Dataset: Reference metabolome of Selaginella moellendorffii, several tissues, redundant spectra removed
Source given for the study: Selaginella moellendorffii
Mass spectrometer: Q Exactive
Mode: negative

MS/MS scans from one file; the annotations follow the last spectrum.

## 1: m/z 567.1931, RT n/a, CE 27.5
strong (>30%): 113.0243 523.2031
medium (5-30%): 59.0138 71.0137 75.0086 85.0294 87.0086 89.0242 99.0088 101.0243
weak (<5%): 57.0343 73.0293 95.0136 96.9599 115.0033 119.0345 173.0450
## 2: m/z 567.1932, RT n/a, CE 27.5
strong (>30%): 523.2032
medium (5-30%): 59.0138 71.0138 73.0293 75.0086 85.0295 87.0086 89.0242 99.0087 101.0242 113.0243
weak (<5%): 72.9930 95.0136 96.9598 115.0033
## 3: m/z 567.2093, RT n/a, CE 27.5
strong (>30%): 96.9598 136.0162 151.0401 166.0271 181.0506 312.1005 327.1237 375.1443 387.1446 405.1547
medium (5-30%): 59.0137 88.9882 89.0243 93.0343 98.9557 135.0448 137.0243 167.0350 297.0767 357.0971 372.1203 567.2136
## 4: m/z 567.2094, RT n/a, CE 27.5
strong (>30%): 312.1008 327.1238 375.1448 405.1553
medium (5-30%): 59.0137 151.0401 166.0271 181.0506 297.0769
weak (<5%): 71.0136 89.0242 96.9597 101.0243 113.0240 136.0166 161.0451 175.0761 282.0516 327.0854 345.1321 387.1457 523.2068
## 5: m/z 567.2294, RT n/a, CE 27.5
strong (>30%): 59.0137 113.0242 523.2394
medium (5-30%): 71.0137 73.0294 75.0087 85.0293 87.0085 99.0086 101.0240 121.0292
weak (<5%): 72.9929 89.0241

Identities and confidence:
1 (567.1931): The ion is C23H35O16-. Confidence 0.94.
Fragment ions: 59.0138: C2H3O2- | 71.0137: C3H3O2- | 75.0086: C2H3O3- | 85.0294: C4H5O2- | 87.0086: C3H3O3- | 89.0242: C3H5O3- | 99.0088: C4H3O3- | 101.0243: C4H5O3- | 113.0243: C5H5O3- | 523.2031: C22H35O14- (loss of CO2)
2 (567.1932): The ion is C23H35O16-.
Fragment ions: 59.0138: C2H3O2- | 71.0138: C3H3O2- | 72.9930: C2HO3- | 73.0293: C3H5O2- | 75.0086: C2H3O3- | 85.0295: C4H5O2- | 87.0086: C3H3O3- | 89.0242: C3H5O3- | 95.0136: C5H3O2- | 99.0087: C4H3O3- | 101.0242: C4H5O3- | 113.0243: C5H5O3- | 523.2032: C22H35O14- (loss of CO2)
3 (567.2093): Likely formula C27H36O13 ([M-H]-, ion C27H35O13-). Class: Lignan glycosides.
Fragment ions: 59.0137: C2H3O2- | 88.9882: C2HO4- | 89.0243: C3H5O3- | 93.0343: C6H5O- | 135.0448: C8H7O2- | 136.0162: C7H4O3-• | 137.0243: C7H5O3- | 151.0401: C8H7O3- | 166.0271: C8H6O4-• | 167.0350: C8H7O4- | 181.0506: C9H9O4- | 297.0767: C17H13O5- | 312.1005: C18H16O5-• | 327.1237: C19H19O5- | 375.1443: C20H23O7- | 387.1446: C21H23O7- | 567.2136: C27H35O13- (precursor)
4 (567.2094): Likely formula C27H36O13 ([M-H]-, ion C27H35O13-). Class: Lignan glycosides. Confidence 0.99.
Fragment ions: 59.0137: C2H3O2- | 71.0136: C3H3O2- | 151.0401: C8H7O3- | 166.0271: C8H6O4-• | 181.0506: C9H9O4- | 297.0769: C17H13O5- | 312.1008: C18H16O5-• | 327.1238: C19H19O5- | 375.1448: C20H23O7- | 405.1553: C21H25O8-
5 (567.2294): Likely formula C24H40O15 ([M-H]-, ion C24H39O15-). Confidence 0.96.
Fragment ions: 59.0137: C2H3O2- | 71.0137: C3H3O2- | 73.0294: C3H5O2- | 75.0087: C2H3O3- | 85.0293: C4H5O2- | 87.0085: C3H3O3- | 99.0086: C4H3O3- | 101.0240: C4H5O3- | 113.0242: C5H5O3- | 121.0292: C7H5O2- | 523.2394: C23H39O13- (loss of CO2)
